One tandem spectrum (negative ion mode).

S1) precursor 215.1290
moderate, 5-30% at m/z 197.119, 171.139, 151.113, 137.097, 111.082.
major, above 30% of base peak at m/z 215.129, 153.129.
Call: C11H19O4-; most likely C11H20O4 as [M-H]-. No structure assigned. Likely class: Fatty Acyls. Energy setting: 27.5.
Assigned peaks: 111.082 = C7H11O-; 137.097 = C9H13O-; 151.113 = C10H15O-; 153.129 = C10H17O-; 171.139 = C10H19O2-; 197.119 = C11H17O3-; 215.129 = C11H19O4- precursor

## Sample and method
Species named by the depositors: Illicium henryi
Acquired on: Q Exactive
Title: Reference metabolome of Illicium henryi, several tissues, redundant spectra removed
